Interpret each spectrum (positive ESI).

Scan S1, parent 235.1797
86.0963  100 [C5H12N+]
235.1803  22 [C14H23N2O+ precursor]
Result: Likely formula C14H22N2O ([M+H]+, ion C14H23N2O+). tR 11.5 min.

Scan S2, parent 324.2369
115.0752  100 [C6H11O2+]
59.0492  90 [C3H7O+]
210.0370  34
117.0908  21 [C6H13O2+]
57.0336  12 [C3H5O+]
296.1218  9
99.0805  8 [C6H11O+]
97.0648  8 [C6H9O+]
53.0714  6
63.0379  6
322.2630  5
173.8114  5
Result: Likely formula C15H30O6 ([M+NH4]+, ion C15H34NO6+). tR 14.6 min.

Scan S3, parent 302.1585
87.0439  100 [C4H7O2+]
103.0388  44 [C4H7O3+]
121.0646  37 [C8H9O+]
135.0802  27 [C9H11O+]
165.0907  22 [C10H13O2+]
153.0907  16 [C9H13O2+]
133.0645  14 [C9H9O+]
179.1062  11 [C11H15O2+]
89.0595  9 [C4H9O2+]
221.1168  7 [C13H17O3+ (CH7NO3 lost)]
149.0958  7 [C10H13O+]
159.0801  7 [C11H11O+]
161.0957  7 [C11H13O+]
177.0906  5 [C11H13O2+]
183.1011  4
93.0698  3
109.0647  3
147.0799  3
59.0491  2
Result: Likely formula C14H20O6 ([M+NH4]+, ion C14H24NO6+). tR 15.1 min.

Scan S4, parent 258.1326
149.0959  100 [C10H13O+]
103.0388  98 [C4H7O3+]
133.0646  70 [C9H9O+]
177.0907  48 [C11H13O2+ (CH7NO3 lost)]
135.0802  36 [C9H11O+]
121.0646  30 [C8H9O+]
87.0440  28 [C4H7O2+]
149.0595  19 [C9H9O2+]
240.0270  17
121.1010  12 [C9H13+]
139.0752  11 [C8H11O2+]
116.0705  8
105.0699  7 [C8H9+]
119.0493  6 [C8H7O+]
151.0753  5 [C9H11O2+]
258.1343  5 [C12H20NO5+ precursor]
123.0803  4 [C8H11O+]
159.0803  4
95.0489  4
147.0799  3
241.1064  3
165.0910  3
87.9066  3
96.0888  3
252.1487  3
152.1993  2
247.1467  2
198.8350  2
Result: Likely formula C12H16O5 ([M+NH4]+, ion C12H20NO5+). tR 14.9 min.

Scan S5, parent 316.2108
121.0646  100 [C8H9O+]
122.0679  90
89.0595  81 [C4H9O2+]
166.0940  28
90.0629  26
133.0857  20 [C6H13O3+]
165.0907  18 [C10H13O2+]
93.0697  12 [C7H9+]
134.0889  12
94.0731  8
148.0834  6
147.0802  4 [C10H11O+]
87.0439  3
210.1200  3
120.0523  2
119.0489  2
Result: Likely formula C16H26O5 ([M+NH4]+, ion C16H30NO5+). tR 15.3 min.
Candidates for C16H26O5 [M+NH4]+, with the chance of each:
  2-[2-[2-(2-ethoxyethoxy)ethoxy]ethoxy]ethoxybenzene, CCOCCOCCOCCOCCOc1ccccc1: 0.11
  something else: 0.89

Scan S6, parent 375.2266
264.1951  100 [C16H26NO2+]
375.2271  37 [C21H31N2O4+ precursor]
282.2054  23 [C16H28NO3+ (C5H3NO lost)]
246.1846  16 [C16H24NO+]
357.2165  13 [C21H29N2O3+ (H2O lost)]
94.0286  7 [C5H4NO+]
83.0490  6 [C5H7O+]
329.1852  5 [C19H25N2O3+ (C2H6O lost)]
236.1636  5 [C14H22NO2+]
206.1538  3
158.1174  2
Result: Formula C21H30N2O4 ([M+H]+), rings plus double bonds: 8. No structure assigned. tR 13.6 min.

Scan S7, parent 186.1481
126.0911  100 [C7H12NO+ (C3H8O lost)]
186.1481  30 [C10H20NO2+ precursor]
144.1380  14 [C8H18NO+ (C2H2O lost)]
93.0698  14 [C7H9+ (C3H11NO2 lost)]
82.0650  13 [C5H8N+]
154.1225  11 [C9H16NO+ (CH4O lost)]
123.1166  8 [C9H15+ (CH5NO2 lost)]
158.0807  7
63.0540  6
63.0505  6
Result: Likely formula C10H19NO2 ([M+H]+, ion C10H20NO2+). tR 14.5 min.

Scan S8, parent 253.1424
121.0646  100 [C8H9O+]
93.0697  23 [C7H9+]
89.0596  22
165.0907  14 [C10H13O2+ (C4H8O2 lost)]
147.0801  12 [C10H11O+]
133.0857  8
91.0541  5 [C7H7+]
87.0438  5 [C4H7O2+]
95.0491  4 [C6H7O+]
98.9841  4
235.1324  3
235.1689  3
253.1413  3 [C14H21O4+ precursor]
207.1375  3
210.0909  3
119.0855  2
149.0956  2
Result: Ion formula C14H21O4+; adduct and structure open. tR 15.2 min.

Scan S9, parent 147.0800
147.0802  100 [C10H11O+ precursor]
119.0853  43 [C9H11+ (CO lost)]
119.0490  26 [C8H7O+ (C2H4 lost)]
91.0541  18 [C7H7+ (C3H4O lost)]
129.0696  6 [C10H9+ (H2O lost)]
117.0697  2 [C9H9+ (CH2O lost)]
107.0490  2
132.0567  1
103.0539  1
105.0697  1
121.0645  1
Result: Ion formula C10H11O+; adduct and structure open. Likely class: Benzene and substituted derivatives. tR 15.2 min.
Candidates, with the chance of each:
  2-Methyl-3-phenyl-2-propenal, CC(C=O)=Cc1ccccc1 as [M+H]+: 0.30
  5-(cyclopenten-1-yl)-4-hydroxycyclopent-2-en-1-one, O=C1C=CC(O)C1C1=CCCC1 as [M+H-H2O]+: 0.08
  2-phenylbut-3-enal, C=CC(C=O)c1ccccc1 as [M+H]+: 0.05
  something else: 0.57

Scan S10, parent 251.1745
86.0963  100 [C5H12N+]
251.1748  56 [C14H23N2O2+ precursor]
130.0861  34 [C6H12NO2+ (piece *C(=O)C[N+]([O-])(CC)CC)]
88.0756  14 [C4H10NO+ (piece *[N+]([O-])(CC)CC)]
98.9840  14
59.0492  12
104.0704  7
148.0761  6 [C9H10NO+ (piece *C(=O)Nc1c(C)cccc1C)]
72.0807  4 [C4H10N+]
164.1065  4 [C10H14NO+ (piece *CC(=O)Nc1c(C)cccc1C)]
219.0479  4
58.0651  4 [C3H8N+]
204.1038  2
Result: Lidocaine-N-Oxide, C14H22N2O2, [M+H]+, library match (level 2). SMILES CC[N+]([O-])(CC)CC(=O)Nc1c(C)cccc1C. tR 12.4 min.

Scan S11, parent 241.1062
103.0388  100 [C4H7O3+]
133.0646  68 [C9H9O+]
121.0646  54 [C8H9O+]
149.0958  42 [C10H13O+ (C2H4O4 lost)]
135.0803  30 [C9H11O+]
105.0698  25 [C8H9+]
87.0440  22 [C4H7O2+]
121.1009  12 [C9H13+]
123.0803  12 [C8H11O+]
149.0596  10 [C9H9O2+ (C3H8O3 lost)]
93.0696  8 [C7H9+]
119.0489  7 [C8H7O+]
196.0635  5
95.0489  5 [C6H7O+]
139.0751  5 [C8H11O2+]
151.0750  5 [C9H11O2+ (C3H6O3 lost)]
199.1111  5
223.1323  4
109.0647  4
205.1215  4
131.0859  4
147.0802  4
119.0854  3
95.0855  3
125.0957  3
81.0698  3
69.0697  3
163.1115  3
227.0218  3
209.1155  3
195.1374  3
213.1273  3
135.1161  2
71.0490  2
165.0902  2
107.0853  2
Result: Likely formula C12H16O5 ([M+H]+, ion C12H17O5+). tR 15.0 min.

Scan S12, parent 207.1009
135.0802  100 [C9H11O+ (C3H4O2 lost)]
147.0802  27 [C10H11O+ (C2H4O2 lost)]
119.0490  26 [C8H7O+ (C4H8O2 lost)]
91.0541  20 [C7H7+]
87.0439  20 [C4H7O2+]
107.0853  17 [C8H11+]
207.1011  17 [C12H15O3+ precursor]
145.0645  14 [C10H9O+ (C2H6O2 lost)]
117.0697  11 [C9H9+ (C3H6O3 lost)]
121.0646  11 [C8H9O+ (C4H6O2 lost)]
107.0490  10 [C7H7O+]
133.0645  10 [C9H9O+ (C3H6O2 lost)]
189.1269  8
109.0646  7 [C7H9O+ (C5H6O2 lost)]
147.1165  7
149.0958  7 [C10H13O+ (C2H2O2 lost)]
189.0905  6 [C12H13O2+ (H2O lost)]
161.1321  6
119.0854  5 [C9H11+ (C3H4O3 lost)]
163.0750  4 [C10H11O2+ (C2H4O lost)]
105.0699  4
161.0960  4
165.1271  3
123.0800  2
93.0697  2
59.0492  2
73.0647  2
121.1009  2
135.0439  2
Result: Ion formula C12H15O3+; adduct and structure open. tR 15.0 min.

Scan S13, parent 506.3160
133.0856  100 [C6H13O3+]
89.0595  79 [C4H9O2+]
145.0857  18 [C7H13O3+]
101.0596  12 [C5H9O2+]
177.1118  8 [C8H17O4+]
87.0439  7 [C4H7O2+]
189.1119  5 [C9H17O4+]
57.0336  3
107.0701  3
131.0702  2
Result: Likely formula C21H44O12 ([M+NH4]+, ion C21H48NO12+). tR 12.0 min.
Candidates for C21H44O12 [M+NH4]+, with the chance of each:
  OCCOCCOCCOCCOCCOCC(O)COCCOCCOCCOCCO (in silico): 0.06
  OCCOCCOCCOCCOCCOCCOCC(O)COCCOCCOCCO (in silico): 0.06
  something else: 0.88

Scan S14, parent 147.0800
147.0802  100 [C10H11O+ precursor]
119.0854  50 [C9H11+ (CO lost)]
119.0490  33 [C8H7O+ (C2H4 lost)]
91.0541  20 [C7H7+ (C3H4O lost)]
129.0696  8 [C10H9+ (H2O lost)]
117.0696  2 [C9H9+ (CH2O lost)]
105.0697  2
107.0490  2
132.0568  1
103.0541  1
Result: Ion formula C10H11O+; adduct and structure open. Likely class: Benzene and substituted derivatives. tR 14.8 min.

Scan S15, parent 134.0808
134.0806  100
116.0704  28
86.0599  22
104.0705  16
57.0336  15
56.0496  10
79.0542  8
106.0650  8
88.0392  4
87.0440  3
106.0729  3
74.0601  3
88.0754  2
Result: Unknown. tR 11.6 min.

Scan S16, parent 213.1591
88.0756  100 [C4H10NO+]
213.1592  68 [C11H21N2O2+ precursor]
131.0812  10 [C5H11N2O2+ (C6H10 lost)]
114.0549  5 [C5H8NO2+ (C6H13N lost)]
83.0854  3
196.0633  2
Result: Likely formula C11H20N2O2 ([M+H]+, ion C11H21N2O2+). tR 14.5 min.
Candidates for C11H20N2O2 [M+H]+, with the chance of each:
  N-cyclohexylmorpholine-4-carboxamide, O=C(NC1CCCCC1)N1CCOCC1: 0.39
  something else: 0.61

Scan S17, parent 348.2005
137.0595  100 [C8H9O2+]
89.0596  65 [C4H9O2+]
181.0856  57 [C10H13O3+]
133.0857  40 [C6H13O3+]
225.1118  8
109.0650  6 [C7H9O+]
163.0753  6 [C10H11O2+]
331.1745  4
177.1122  3
107.0705  3
215.2168  3
81.0698  3
135.0441  2
Result: Likely formula C16H26O7 ([M+NH4]+, ion C16H30NO7+). Likely class: Phenol ethers. tR 13.1 min.
Candidates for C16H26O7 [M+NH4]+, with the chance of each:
  OCCOCCOCCOCCOCCOc1ccc(O)cc1 (in silico): 0.09
  OCCOCCOCCOCCOCCOc1ccccc1O (in silico): 0.03
  something else: 0.88

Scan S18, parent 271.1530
121.0644  100 [C8H9O+]
89.0595  52 [C4H9O2+]
165.0905  20 [C10H13O2+]
93.0697  12 [C7H9+]
133.0856  11 [C6H13O3+]
147.0800  5 [C10H11O+]
95.0489  2
Result: Ion formula C14H23O5+; adduct and structure open. Likely class: Phenol ethers. tR 15.1 min.

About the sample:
Instrument: Q Exactive HF
Preparation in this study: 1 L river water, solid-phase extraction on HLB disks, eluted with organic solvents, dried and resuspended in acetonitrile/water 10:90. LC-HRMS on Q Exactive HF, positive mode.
Run details: method: LC-HRMS Q Exactive HF, positive mode; material: river surface water; setting: river, Luxembourg monitoring; extract: solid-phase extraction (HLB disk), acetonitrile/water 10:90
Study: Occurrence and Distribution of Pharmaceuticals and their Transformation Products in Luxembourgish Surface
